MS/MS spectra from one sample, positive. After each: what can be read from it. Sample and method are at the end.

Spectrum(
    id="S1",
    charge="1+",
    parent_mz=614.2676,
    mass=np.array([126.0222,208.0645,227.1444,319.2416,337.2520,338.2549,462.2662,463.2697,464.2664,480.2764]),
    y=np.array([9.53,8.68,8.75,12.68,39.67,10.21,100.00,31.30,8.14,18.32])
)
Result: Ion formula C26H48NO11S2+; adduct and structure open. Another ion of the same compound would help confirm this. RT 125 s.
Fragment ions: 337.2520 C24H33O+; 319.2416 C24H31+; 227.1444 C16H19O+; 208.0645 C7H14NO4S+; 126.0222 C2H8NO3S+

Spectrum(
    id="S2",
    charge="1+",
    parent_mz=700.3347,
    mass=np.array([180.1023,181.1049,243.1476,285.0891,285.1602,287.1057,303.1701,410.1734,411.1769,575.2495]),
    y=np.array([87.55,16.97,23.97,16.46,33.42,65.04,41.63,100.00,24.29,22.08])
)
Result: C35H50N5O8S+; most likely C35H49N5O8S as [M+H]+. No structure assigned. Likely class: Tetrapyrroles and derivatives. RT 137 s.
Fragment ions: 180.1023 C10H14NO2+
Structure candidates for C35H49N5O8S [M+H]+, most likely first: CCC1=C(C)C(Cc2[nH]c(Cc3[nH]c(CC4NC(=O)C(C)=C4CC)c(C)c3CCC(=O)O)c(CCC(=O)NCCS(=O)(=O)O)c2C)NC1=O (in silico) (0.06); CCC1=C(C)C(Cc2[nH]c(Cc3[nH]c(CC4NC(=O)C(C)=C4CC)c(C)c3CCC(=O)NCCS(=O)(=O)O)c(CCC(=O)O)c2C)NC1=O (in silico) (0.05); something else (0.89)

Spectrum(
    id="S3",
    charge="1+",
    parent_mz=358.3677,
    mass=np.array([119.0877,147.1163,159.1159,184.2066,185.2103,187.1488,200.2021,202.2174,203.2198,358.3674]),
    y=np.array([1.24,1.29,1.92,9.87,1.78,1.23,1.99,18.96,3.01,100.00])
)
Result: Ion formula C22H48NO2+; adduct and structure open. RT 142 s.
Fragment ions: 358.3674 C22H48NO2+ precursor; 202.2174 C12H28NO+; 200.2021 C12H26NO+; 184.2066 C12H26N+
Structure candidates for C22H48NO2 [M]+, most likely first: C[N+](C)(CCCCCCCCCCO)CCCCCCCCCCO (in silico) (0.12); CCCCCCCCC(O)C[N+](C)(C)CC(O)CCCCCCCC (in silico) (0.04); something else (0.84)

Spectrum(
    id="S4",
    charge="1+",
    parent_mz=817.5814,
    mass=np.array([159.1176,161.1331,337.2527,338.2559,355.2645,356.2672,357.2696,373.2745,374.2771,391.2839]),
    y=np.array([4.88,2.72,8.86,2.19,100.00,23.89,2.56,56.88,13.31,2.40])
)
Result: Ion formula C48H81O10+; adduct and structure open. Likely class: Steroids and steroid derivatives. RT 145 s.
Fragment ions: 373.2745 C24H37O3+; 355.2645 C24H35O2+; 337.2527 C24H33O+; 159.1176 C12H15+
Structure candidates for C24H40O5 [2M+H]+, most likely first: cholic acid, CC(CCC(=O)O)C1CCC2C3C(O)CC4CC(O)CCC4(C)C3CC(O)C12C (0.30); something else (0.70)

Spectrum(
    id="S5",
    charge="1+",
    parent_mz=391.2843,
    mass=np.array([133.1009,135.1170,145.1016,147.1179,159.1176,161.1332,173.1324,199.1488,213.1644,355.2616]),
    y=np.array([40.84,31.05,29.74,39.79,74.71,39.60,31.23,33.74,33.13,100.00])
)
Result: Ion formula C24H39O4+; adduct and structure open. Likely class: Steroids and steroid derivatives. RT 146 s.
Fragment ions: 355.2616 C24H35O2+ (2 H2O lost); 213.1644 C16H21+; 199.1488 C15H19+; 173.1324 C13H17+; 161.1332 C12H17+; 159.1176 C12H15+; 147.1179 C11H15+; 145.1016 C11H13+; 135.1170 C10H15+; 133.1009 C10H13+

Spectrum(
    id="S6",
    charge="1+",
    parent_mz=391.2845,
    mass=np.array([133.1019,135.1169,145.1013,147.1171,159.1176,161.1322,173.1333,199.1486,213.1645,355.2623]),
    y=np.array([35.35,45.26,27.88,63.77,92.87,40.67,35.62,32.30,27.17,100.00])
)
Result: Ion formula C24H39O4+; adduct and structure open. Likely class: Steroids and steroid derivatives. RT 148 s.
Fragment ions: 355.2623 C24H35O2+ (2 H2O lost); 213.1645 C16H21+; 199.1486 C15H19+; 173.1333 C13H17+; 161.1322 C12H17+; 159.1176 C12H15+; 147.1171 C11H15+; 145.1013 C11H13+; 135.1169 C10H15+; 133.1019 C10H13+

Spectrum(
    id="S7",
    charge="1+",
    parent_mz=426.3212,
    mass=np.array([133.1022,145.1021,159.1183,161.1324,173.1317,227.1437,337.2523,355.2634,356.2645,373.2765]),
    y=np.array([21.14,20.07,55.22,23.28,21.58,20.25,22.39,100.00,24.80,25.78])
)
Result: Ion formula C24H44NO5+; adduct and structure open. RT 148 s.
Fragment ions: 373.2765 C24H37O3+ (2 H2O + NH3 lost); 355.2634 C24H35O2+ (H9NO3 lost); 337.2523 C24H33O+ (H11NO4 lost); 227.1437 C16H19O+; 173.1317 C13H17+; 161.1324 C12H17+; 159.1183 C12H15+; 145.1021 C11H13+; 133.1022 C10H13+

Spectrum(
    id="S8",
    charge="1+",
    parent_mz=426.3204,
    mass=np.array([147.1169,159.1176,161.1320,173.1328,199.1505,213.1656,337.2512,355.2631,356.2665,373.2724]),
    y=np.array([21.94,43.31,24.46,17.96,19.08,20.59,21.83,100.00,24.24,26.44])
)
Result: Ion formula C24H44NO5+; adduct and structure open. Likely class: Steroids and steroid derivatives. RT 150 s.
Fragment ions: 373.2724 C24H37O3+ (2 H2O + NH3 lost); 355.2631 C24H35O2+ (H9NO3 lost); 337.2512 C24H33O+ (H11NO4 lost); 213.1656 C16H21+; 199.1505 C15H19+; 173.1328 C13H17+; 161.1320 C12H17+; 159.1176 C12H15+; 147.1169 C11H15+

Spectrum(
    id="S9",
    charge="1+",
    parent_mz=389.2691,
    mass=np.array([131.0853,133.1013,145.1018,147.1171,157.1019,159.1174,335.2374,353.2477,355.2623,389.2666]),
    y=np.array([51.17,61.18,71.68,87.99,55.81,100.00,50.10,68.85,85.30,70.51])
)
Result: Ion formula C24H37O4+; adduct and structure open. Likely class: Steroids and steroid derivatives. RT 158 s.
Fragment ions: 389.2666 C24H37O4+ precursor; 353.2477 C24H33O2+ (2 H2O lost); 335.2374 C24H31O+ (3 H2O lost); 159.1174 C12H15+; 157.1019 C12H13+; 147.1171 C11H15+; 145.1018 C11H13+; 133.1013 C10H13+; 131.0853 C10H11+

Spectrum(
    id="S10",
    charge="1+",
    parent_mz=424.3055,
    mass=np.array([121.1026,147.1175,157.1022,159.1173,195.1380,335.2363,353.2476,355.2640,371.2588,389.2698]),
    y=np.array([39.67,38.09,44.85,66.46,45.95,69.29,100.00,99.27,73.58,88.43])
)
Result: C24H42NO5+; most likely C24H38O5 as [M+NH4]+. No structure assigned. Likely class: Steroids and steroid derivatives. RT 159 s.
Fragment ions: 389.2698 C24H37O4+ (H2O + NH3 lost); 371.2588 C24H35O3+ (2 H2O + NH3 lost); 353.2476 C24H33O2+ (H9NO3 lost); 335.2363 C24H31O+ (H11NO4 lost); 195.1380 C12H19O2+; 159.1173 C12H15+; 157.1022 C12H13+; 147.1175 C11H15+; 121.1026 C9H13+

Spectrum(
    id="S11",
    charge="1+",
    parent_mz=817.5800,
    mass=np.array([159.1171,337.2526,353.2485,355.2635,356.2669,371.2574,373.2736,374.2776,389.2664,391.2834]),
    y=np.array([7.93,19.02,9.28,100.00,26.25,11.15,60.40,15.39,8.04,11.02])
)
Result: Ion formula C48H81O10+; adduct and structure open. RT 160 s.
Fragment ions: 391.2834 C24H39O4+; 389.2664 C24H37O4+; 373.2736 C24H37O3+; 371.2574 C24H35O3+; 355.2635 C24H35O2+; 353.2485 C24H33O2+; 337.2526 C24H33O+; 159.1171 C12H15+
Structure candidates for C24H40O5 [2M+H]+, most likely first: cholic acid, CC(CCC(=O)O)C1CCC2C3C(O)CC4CC(O)CCC4(C)C3CC(O)C12C (0.30); something else (0.70)

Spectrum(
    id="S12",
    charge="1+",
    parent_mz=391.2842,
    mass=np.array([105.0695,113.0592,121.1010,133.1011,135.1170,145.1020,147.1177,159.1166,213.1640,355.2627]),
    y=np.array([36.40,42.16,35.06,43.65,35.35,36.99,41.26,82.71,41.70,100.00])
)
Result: Ion formula C24H39O4+; adduct and structure open. Likely class: Steroids and steroid derivatives. May be an in-source fragment. RT 161 s.
Fragment ions: 355.2627 C24H35O2+ (2 H2O lost); 213.1640 C16H21+; 159.1166 C12H15+; 147.1177 C11H15+; 145.1020 C11H13+; 135.1170 C10H15+; 133.1011 C10H13+; 121.1010 C9H13+; 113.0592 C6H9O2+; 105.0695 C8H9+

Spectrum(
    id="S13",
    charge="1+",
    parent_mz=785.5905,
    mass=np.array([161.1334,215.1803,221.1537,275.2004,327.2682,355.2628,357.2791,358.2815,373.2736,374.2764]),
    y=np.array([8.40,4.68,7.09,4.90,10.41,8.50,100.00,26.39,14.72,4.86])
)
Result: Ion formula C48H81O8+; adduct and structure open. RT 163 s.
Fragment ions: 373.2736 C24H37O3+; 357.2791 C24H37O2+; 355.2628 C24H35O2+; 327.2682 C23H35O+; 275.2004 C18H27O2+; 221.1537 C14H21O2+; 215.1803 C16H23+; 161.1334 C12H17+
Structure candidates for C24H40O4 [2M+H]+, most likely first: Deoxycholic acid, CC(CCC(=O)O)C1CCC2C3CCC4CC(O)CCC4(C)C3CC(O)C12C (0.30); ChenoDeoxyCholic acid, CC(CCC(=O)O)C1CCC2C3C(O)CC4CC(O)CCC4(C)C3CCC12C (0.13); Hyodeoxycholic acid, CC(CCC(=O)O)C1CCC2C3CC(O)C4CC(O)CCC4(C)C3CCC12C (0.05); CC(CCC(=O)O)C1CCC2C3CCC4CC(O)CCC4(C)C3C(O)CC12C (0.04); 1beta,3alpha-Dihydroxy-5beta-cholan-24-oic Acid, CC(CCC(=O)O)C1CCC2C3CCC4CC(O)CC(O)C4(C)C3CCC12C (0.03); something else (0.45)

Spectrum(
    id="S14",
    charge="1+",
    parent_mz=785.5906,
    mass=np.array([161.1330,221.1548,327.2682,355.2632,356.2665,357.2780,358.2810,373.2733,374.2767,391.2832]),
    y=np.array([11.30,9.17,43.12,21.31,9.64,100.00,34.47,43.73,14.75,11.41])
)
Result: Ion formula C48H81O8+; adduct and structure open. Likely class: Steroids and steroid derivatives. RT 165 s.
Fragment ions: 391.2832 C24H39O4+; 373.2733 C24H37O3+; 357.2780 C24H37O2+; 355.2632 C24H35O2+; 327.2682 C23H35O+; 221.1548 C14H21O2+; 161.1330 C12H17+
Structure candidates for C24H40O4 [2M+H]+, most likely first: Deoxycholic acid, CC(CCC(=O)O)C1CCC2C3CCC4CC(O)CCC4(C)C3CC(O)C12C (0.30); ChenoDeoxyCholic acid, CC(CCC(=O)O)C1CCC2C3C(O)CC4CC(O)CCC4(C)C3CCC12C (0.13); Hyodeoxycholic acid, CC(CCC(=O)O)C1CCC2C3CC(O)C4CC(O)CCC4(C)C3CCC12C (0.05); CC(CCC(=O)O)C1CCC2C3CCC4CC(O)CCC4(C)C3C(O)CC12C (0.04); 1beta,3alpha-Dihydroxy-5beta-cholan-24-oic Acid, CC(CCC(=O)O)C1CCC2C3CCC4CC(O)CC(O)C4(C)C3CCC12C (0.03); something else (0.45)

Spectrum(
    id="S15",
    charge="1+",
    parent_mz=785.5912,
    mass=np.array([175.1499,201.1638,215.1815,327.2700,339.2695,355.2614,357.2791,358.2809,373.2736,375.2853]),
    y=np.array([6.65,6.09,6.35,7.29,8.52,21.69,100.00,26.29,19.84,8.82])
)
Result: Ion formula C48H81O8+; adduct and structure open. RT 168 s.
Fragment ions: 373.2736 C24H37O3+; 357.2791 C24H37O2+; 355.2614 C24H35O2+; 339.2695 C24H35O+; 327.2700 C23H35O+; 215.1815 C16H23+; 201.1638 C15H21+; 175.1499 C13H19+
Structure candidates for C24H40O4 [2M+H]+, most likely first: Deoxycholic acid, CC(CCC(=O)O)C1CCC2C3CCC4CC(O)CCC4(C)C3CC(O)C12C (0.30); ChenoDeoxyCholic acid, CC(CCC(=O)O)C1CCC2C3C(O)CC4CC(O)CCC4(C)C3CCC12C (0.13); Hyodeoxycholic acid, CC(CCC(=O)O)C1CCC2C3CC(O)C4CC(O)CCC4(C)C3CCC12C (0.05); CC(CCC(=O)O)C1CCC2C3CCC4CC(O)CCC4(C)C3C(O)CC12C (0.04); 1beta,3alpha-Dihydroxy-5beta-cholan-24-oic Acid, CC(CCC(=O)O)C1CCC2C3CCC4CC(O)CC(O)C4(C)C3CCC12C (0.03); something else (0.45)

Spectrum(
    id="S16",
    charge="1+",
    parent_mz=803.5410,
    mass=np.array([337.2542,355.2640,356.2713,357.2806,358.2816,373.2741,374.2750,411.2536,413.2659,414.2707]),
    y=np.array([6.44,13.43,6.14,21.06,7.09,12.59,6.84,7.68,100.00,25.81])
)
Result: Tentative composition C48H76NaO8+. RT 169 s.

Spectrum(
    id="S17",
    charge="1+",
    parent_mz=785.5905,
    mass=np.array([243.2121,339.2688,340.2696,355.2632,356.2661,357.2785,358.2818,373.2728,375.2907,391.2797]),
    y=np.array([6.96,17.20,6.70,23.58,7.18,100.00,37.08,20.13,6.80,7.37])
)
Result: Ion formula C48H81O8+; adduct and structure open. RT 174 s.
Fragment ions: 375.2907 C24H39O3+; 373.2728 C24H37O3+; 357.2785 C24H37O2+; 355.2632 C24H35O2+; 339.2688 C24H35O+; 243.2121 C18H27+
Structure candidates for C24H40O4 [2M+H]+, most likely first: Deoxycholic acid, CC(CCC(=O)O)C1CCC2C3CCC4CC(O)CCC4(C)C3CC(O)C12C (0.30); ChenoDeoxyCholic acid, CC(CCC(=O)O)C1CCC2C3C(O)CC4CC(O)CCC4(C)C3CCC12C (0.13); Hyodeoxycholic acid, CC(CCC(=O)O)C1CCC2C3CC(O)C4CC(O)CCC4(C)C3CCC12C (0.05); CC(CCC(=O)O)C1CCC2C3CCC4CC(O)CCC4(C)C3C(O)CC12C (0.04); 1beta,3alpha-Dihydroxy-5beta-cholan-24-oic Acid, CC(CCC(=O)O)C1CCC2C3CCC4CC(O)CC(O)C4(C)C3CCC12C (0.03); something else (0.45)

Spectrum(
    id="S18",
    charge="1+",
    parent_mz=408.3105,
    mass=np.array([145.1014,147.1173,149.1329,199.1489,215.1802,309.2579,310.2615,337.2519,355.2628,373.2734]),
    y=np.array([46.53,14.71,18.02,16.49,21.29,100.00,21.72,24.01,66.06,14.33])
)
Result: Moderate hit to 12-Ketolithocholic acid, C1CC2(C)C(CCC3C2CC(=O)C2(C)C(C(C)CCC(=O)O)CCC32)CC1O; C24H38O4 as [M+NH4]+. The formula is firmer than the structure. (Lipids and lipid-like molecules / Steroids and steroid derivatives). RT 176 s.
Fragment ions: 373.2734 C24H37O3+ (H2O + NH3 lost); 355.2628 C24H35O2+ (2 H2O + NH3 lost); 337.2519 C24H33O+ (H9NO3 lost); 309.2579 C23H33+ (CH9NO4 lost); 215.1802 C16H23+; 199.1489 C15H19+; 149.1329 C11H17+; 147.1173 C11H15+; 145.1014 C11H13+

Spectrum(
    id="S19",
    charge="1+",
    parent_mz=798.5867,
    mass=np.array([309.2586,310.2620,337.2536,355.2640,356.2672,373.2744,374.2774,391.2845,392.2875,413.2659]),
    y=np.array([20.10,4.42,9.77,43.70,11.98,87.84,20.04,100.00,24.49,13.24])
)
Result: Ion formula C48H80NO8+; adduct and structure open. Another ion of the same compound would help confirm this. RT 177 s.
Fragment ions: 413.2659 C26H37O4+; 391.2845 C24H39O4+; 373.2744 C24H37O3+; 355.2640 C24H35O2+; 337.2536 C24H33O+; 309.2586 C23H33+

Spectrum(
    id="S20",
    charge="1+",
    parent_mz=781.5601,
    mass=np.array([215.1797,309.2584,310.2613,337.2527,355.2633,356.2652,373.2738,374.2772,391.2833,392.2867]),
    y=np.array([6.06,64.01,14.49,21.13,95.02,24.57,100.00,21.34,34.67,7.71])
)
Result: Ion formula C48H77O8+; adduct and structure open. RT 177 s.
Fragment ions: 391.2833 C24H39O4+; 373.2738 C24H37O3+; 355.2633 C24H35O2+; 337.2527 C24H33O+; 309.2584 C23H33+; 215.1797 C16H23+

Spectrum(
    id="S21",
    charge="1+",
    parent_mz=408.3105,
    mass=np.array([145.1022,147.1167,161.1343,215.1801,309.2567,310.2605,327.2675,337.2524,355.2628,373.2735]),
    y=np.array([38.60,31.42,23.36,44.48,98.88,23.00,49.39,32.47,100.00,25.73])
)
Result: Tentative: 12-Ketolithocholic acid (C24H38O4, [M+NH4]+), CC(CCC(=O)O)C1CCC2C3CCC4CC(O)CCC4(C)C3CC(=O)C12C, or a close isomer. (Steroids and steroid derivatives). RT 179 s.
Fragment ions: 373.2735 C24H37O3+ (H2O + NH3 lost); 355.2628 C24H35O2+ (2 H2O + NH3 lost); 337.2524 C24H33O+ (H9NO3 lost); 309.2567 C23H33+ (CH9NO4 lost); 215.1801 C16H23+; 161.1343 C12H17+; 147.1167 C11H15+; 145.1022 C11H13+

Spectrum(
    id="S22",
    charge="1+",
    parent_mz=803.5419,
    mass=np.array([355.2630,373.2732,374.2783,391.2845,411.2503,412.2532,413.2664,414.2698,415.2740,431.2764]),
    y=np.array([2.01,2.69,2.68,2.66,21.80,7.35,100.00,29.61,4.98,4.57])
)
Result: Ion formula C48H76NaO8+; adduct and structure open. Likely class: Steroids and steroid derivatives. RT 180 s.

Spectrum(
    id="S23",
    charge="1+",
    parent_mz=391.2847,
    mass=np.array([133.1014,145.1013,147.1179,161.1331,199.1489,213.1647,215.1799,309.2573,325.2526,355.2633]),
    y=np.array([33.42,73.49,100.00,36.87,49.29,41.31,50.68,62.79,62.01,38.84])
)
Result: Formula C24H38O4, ion [M+H]+. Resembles 12-Ketolithocholic acid (CC(CCC(=O)O)C1CCC2C3CCC4CC(O)CCC4(C)C3CC(=O)C12C) but not peak for peak; possibly an isomer. Belongs to Steroids and steroid derivatives. RT 182 s.
Fragment ions: 355.2633 C24H35O2+ (2 H2O lost); 309.2573 C23H33+ (CH6O4 lost); 215.1799 C16H23+; 213.1647 C16H21+; 199.1489 C15H19+; 161.1331 C12H17+; 147.1179 C11H15+; 145.1013 C11H13+; 133.1014 C10H13+

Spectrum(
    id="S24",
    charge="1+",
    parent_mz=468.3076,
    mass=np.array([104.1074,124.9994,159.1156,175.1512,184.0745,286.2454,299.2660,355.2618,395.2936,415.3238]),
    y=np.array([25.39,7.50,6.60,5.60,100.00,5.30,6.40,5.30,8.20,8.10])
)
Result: Lipid: LPC 14:0 (C22H46NO7P, [M+H]+). The spectrum gives chain length, not branching or attachment site. RT 187 s.
Fragment ions: 395.2936 C20H44O5P+ (C2H3NO2 lost); 355.2618 C17H40O5P+; 159.1156 C12H15+; 124.9994 C2H6O4P+; 104.1074 C5H14NO+

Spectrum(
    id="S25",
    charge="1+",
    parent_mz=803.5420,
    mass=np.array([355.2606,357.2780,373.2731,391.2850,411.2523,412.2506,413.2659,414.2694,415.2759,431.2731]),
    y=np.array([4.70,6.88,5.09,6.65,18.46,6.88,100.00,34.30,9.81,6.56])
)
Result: Ion formula C48H76NaO8+; adduct and structure open. RT 189 s.

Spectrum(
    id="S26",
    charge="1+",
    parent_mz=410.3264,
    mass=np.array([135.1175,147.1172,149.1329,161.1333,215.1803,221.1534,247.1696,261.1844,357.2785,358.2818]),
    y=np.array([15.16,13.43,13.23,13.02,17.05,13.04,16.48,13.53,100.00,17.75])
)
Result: [M+NH4]+ of C24H40O4. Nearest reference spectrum Deoxycholic acid, C12CCC3C(CC(O)C4(C)C(C(C)CCC(=O)O)CCC34)C1(C)CCC(O)C2; the fit is partial, so an isomer is as likely. The isomer ChenoDeoxyCholic acid (CC(CCC(=O)O)C1CCC2C3C(O)CC4CC(O)CCC4(C)C3CCC12C) fits about as well. RT 192 s.
Fragment ions: 357.2785 C24H37O2+ (2 H2O + NH3 lost); 221.1534 C14H21O2+; 215.1803 C16H23+; 161.1333 C12H17+; 149.1329 C11H17+; 147.1172 C11H15+; 135.1175 C10H15+

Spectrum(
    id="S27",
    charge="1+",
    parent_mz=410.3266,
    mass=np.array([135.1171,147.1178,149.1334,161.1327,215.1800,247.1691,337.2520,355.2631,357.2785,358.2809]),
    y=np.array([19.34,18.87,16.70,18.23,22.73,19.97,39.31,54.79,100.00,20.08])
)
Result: Deoxycholic acid, CC(CCC(=O)O)C1CCC2C3CCC4CC(O)CCC4(C)C3CC(O)C12C or a close isomer (C24H40O4, [M+NH4]+). Likely class: Steroids and steroid derivatives. RT 194 s.
Fragment ions: 357.2785 C24H37O2+ (2 H2O + NH3 lost); 215.1800 C16H23+; 161.1327 C12H17+; 149.1334 C11H17+; 147.1178 C11H15+; 135.1171 C10H15+
Structure candidates for C24H40O4 [M+NH4]+, most likely first: Deoxycholic acid, CC(CCC(=O)O)C1CCC2C3CCC4CC(O)CCC4(C)C3CC(O)C12C (0.15); Hyodeoxycholic acid, CC(CCC(=O)O)C1CCC2C3CC(O)C4CC(O)CCC4(C)C3CCC12C (0.11); ChenoDeoxyCholic acid, CC(CCC(=O)O)C1CCC2C3C(O)CC4CC(O)CCC4(C)C3CCC12C (0.07); CC1CCC2(C)C(C1)CC(O)C1C3CCC(C(C)CCC(=O)O)C3C(O)CC12 (0.06); CC(CCC(=O)O)C1CCC2C3CCC4CC(O)CCC4(C)C3C(O)CC12C (0.04); something else (0.57)

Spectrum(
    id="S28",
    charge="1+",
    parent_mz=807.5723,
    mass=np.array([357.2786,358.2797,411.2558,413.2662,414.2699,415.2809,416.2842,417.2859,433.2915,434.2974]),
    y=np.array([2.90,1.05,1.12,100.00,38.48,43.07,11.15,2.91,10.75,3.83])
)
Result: Ion formula C48H80NaO8+; adduct and structure open. Likely class: Steroids and steroid derivatives. RT 195 s.
Fragment ions: 415.2809 C24H40NaO4+
Structure candidates for C24H40O4 [2M+Na]+, most likely first: Deoxycholic acid, CC(CCC(=O)O)C1CCC2C3CCC4CC(O)CCC4(C)C3CC(O)C12C (0.16); ChenoDeoxyCholic acid, CC(CCC(=O)O)C1CCC2C3C(O)CC4CC(O)CCC4(C)C3CCC12C (0.11); Hyodeoxycholic acid, CC(CCC(=O)O)C1CCC2C3CC(O)C4CC(O)CCC4(C)C3CCC12C (0.07); CC(CCC(=O)O)C1CCC2C3CCC4CC(O)CCC4(C)C3C(O)CC12C (0.04); something else (0.62)

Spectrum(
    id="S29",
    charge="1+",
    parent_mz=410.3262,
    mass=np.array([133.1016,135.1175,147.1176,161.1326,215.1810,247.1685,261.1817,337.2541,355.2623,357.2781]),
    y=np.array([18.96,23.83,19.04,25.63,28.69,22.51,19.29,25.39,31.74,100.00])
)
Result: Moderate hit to Deoxycholic acid, CC(CCC(=O)O)C1CCC2C3CCC4CC(O)CCC4(C)C3CC(O)C12C; C24H40O4 as [M+NH4]+. The formula is firmer than the structure. Belongs to Steroids and steroid derivatives. RT 204 s.
Fragment ions: 357.2781 C24H37O2+ (2 H2O + NH3 lost); 215.1810 C16H23+; 161.1326 C12H17+; 147.1176 C11H15+; 135.1175 C10H15+; 133.1016 C10H13+

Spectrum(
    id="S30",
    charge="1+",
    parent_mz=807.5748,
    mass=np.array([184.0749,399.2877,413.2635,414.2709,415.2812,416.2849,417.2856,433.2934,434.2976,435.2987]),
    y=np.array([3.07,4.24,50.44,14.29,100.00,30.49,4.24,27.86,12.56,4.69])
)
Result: Ion formula C48H80NaO8+; adduct and structure open. Likely class: Steroids and steroid derivatives. RT 206 s.
Fragment ions: 413.2635 C24H38NaO4+

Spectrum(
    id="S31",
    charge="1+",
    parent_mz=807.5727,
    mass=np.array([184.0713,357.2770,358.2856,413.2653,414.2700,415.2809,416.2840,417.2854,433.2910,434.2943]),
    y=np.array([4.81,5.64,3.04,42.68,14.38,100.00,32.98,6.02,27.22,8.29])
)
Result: Ion formula C48H80NaO8+; adduct and structure open. RT 208 s.
Fragment ions: 415.2809 C24H40NaO4+

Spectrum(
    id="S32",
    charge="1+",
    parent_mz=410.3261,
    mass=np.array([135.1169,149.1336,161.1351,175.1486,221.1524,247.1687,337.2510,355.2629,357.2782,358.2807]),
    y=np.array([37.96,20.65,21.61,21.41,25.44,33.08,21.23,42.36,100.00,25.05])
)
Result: Tentative: Deoxycholic acid (C24H40O4, [M+NH4]+), CC(CCC(=O)O)C1CCC2C3CCC4CC(O)CCC4(C)C3CC(O)C12C, or a close isomer. Alternative with the same formula: ChenoDeoxyCholic acid (CC(CCC(=O)O)C1CCC2C3C(O)CC4CC(O)CCC4(C)C3CCC12C). Class: Lipids and lipid-like molecules / Steroids and steroid derivatives. RT 210 s.
Fragment ions: 357.2782 C24H37O2+ (2 H2O + NH3 lost); 221.1524 C14H21O2+; 175.1486 C13H19+; 149.1336 C11H17+; 135.1169 C10H15+

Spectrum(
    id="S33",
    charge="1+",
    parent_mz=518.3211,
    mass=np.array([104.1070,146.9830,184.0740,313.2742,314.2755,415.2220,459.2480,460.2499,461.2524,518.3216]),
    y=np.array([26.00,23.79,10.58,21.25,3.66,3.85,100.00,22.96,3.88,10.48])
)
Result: Tentative: LPC 16:0 (C24H50NO7P, [M+Na]+). Belongs to lysophosphatidylcholine. RT 214 s.
Fragment ions: 518.3216 C24H50NNaO7P+ precursor; 459.2480 C21H41NaO7P+ (C3H9N lost); 415.2220 C19H37NaO6P+; 313.2742 C19H37O3+; 104.1070 C5H14NO+

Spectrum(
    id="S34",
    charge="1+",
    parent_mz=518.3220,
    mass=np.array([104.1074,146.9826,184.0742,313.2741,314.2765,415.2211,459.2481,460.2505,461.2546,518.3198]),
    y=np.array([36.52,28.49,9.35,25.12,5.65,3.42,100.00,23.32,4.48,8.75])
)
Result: Tentative: LPC 16:0 (C24H50NO7P, [M+Na]+). Belongs to lysophosphatidylcholine. RT 215 s.
Fragment ions: 459.2481 C21H41NaO7P+ (C3H9N lost); 415.2211 C19H37NaO6P+; 313.2741 C19H37O3+; 146.9826 C2H5NaO4P+; 104.1074 C5H14NO+

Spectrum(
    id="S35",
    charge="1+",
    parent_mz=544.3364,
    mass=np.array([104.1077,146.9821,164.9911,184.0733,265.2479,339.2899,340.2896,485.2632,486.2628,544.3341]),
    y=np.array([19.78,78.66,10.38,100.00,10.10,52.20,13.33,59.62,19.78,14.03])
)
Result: Ion formula C26H52NNaO7P+; adduct and structure open. Likely class: Glycerophospholipids. RT 222 s.
Fragment ions: 544.3341 C26H52NNaO7P+ precursor; 486.2628 C22H42NNaO7P+ (C4H10 lost); 485.2632 C23H43NaO7P+ (C3H9N lost); 146.9821 C2H5NaO4P+; 104.1077 C5H14NO+

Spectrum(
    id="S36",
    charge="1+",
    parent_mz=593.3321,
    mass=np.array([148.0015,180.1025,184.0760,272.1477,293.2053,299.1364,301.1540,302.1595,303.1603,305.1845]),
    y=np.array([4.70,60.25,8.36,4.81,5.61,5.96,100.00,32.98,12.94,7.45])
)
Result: C33H45N4O6+; most likely C33H44N4O6 as [M+H]+. No structure assigned. Likely class: Tetrapyrroles and derivatives. RT 238 s.
Fragment ions: 299.1364 C12H19N4O5+; 293.2053 C13H29N2O5+; 272.1477 C13H22NO5+; 184.0760 C12H10NO+; 180.1025 C10H14NO2+
Structure candidates for C33H44N4O6 [M+H]+, most likely first: Urobilinogen, CCC1=C(C)C(Cc2[nH]c(Cc3[nH]c(CC4NC(=O)C(C)=C4CC)c(C)c3CCC(=O)O)c(CCC(=O)O)c2C)NC1=O (0.45); something else (0.55)

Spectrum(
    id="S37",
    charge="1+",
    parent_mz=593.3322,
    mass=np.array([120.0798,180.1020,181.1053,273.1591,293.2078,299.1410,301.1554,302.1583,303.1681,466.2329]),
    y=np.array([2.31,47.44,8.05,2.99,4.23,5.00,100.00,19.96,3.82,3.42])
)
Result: C33H45N4O6+; most likely C33H44N4O6 as [M+H]+. No structure assigned. Likely class: Tetrapyrroles and derivatives. RT 244 s.
Fragment ions: 301.1554 C17H21N2O3+; 293.2078 C13H29N2O5+; 180.1020 C10H14NO2+
Structure candidates for C33H44N4O6 [M+H]+, most likely first: Urobilinogen, CCC1=C(C)C(Cc2[nH]c(Cc3[nH]c(CC4NC(=O)C(C)=C4CC)c(C)c3CCC(=O)O)c(CCC(=O)O)c2C)NC1=O (0.45); something else (0.55)

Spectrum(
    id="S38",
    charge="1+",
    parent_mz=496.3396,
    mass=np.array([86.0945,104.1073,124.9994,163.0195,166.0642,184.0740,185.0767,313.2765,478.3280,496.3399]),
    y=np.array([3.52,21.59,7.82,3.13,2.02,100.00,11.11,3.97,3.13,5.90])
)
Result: lysophosphatidylcholine; LPC 16:0; C24H50NO7P; [M+H]+. The spectrum gives chain length, not branching or attachment site. RT 245 s.
Fragment ions: 496.3399 C24H51NO7P+ precursor; 184.0740 C5H15NO4P+; 124.9994 C2H6O4P+; 104.1073 C5H14NO+

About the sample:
Source: Mus musculus
Acquired on: impact
Sample: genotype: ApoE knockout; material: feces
Study: ApoE-Knockout Mice Hypoxia Antibiotics
MassIVE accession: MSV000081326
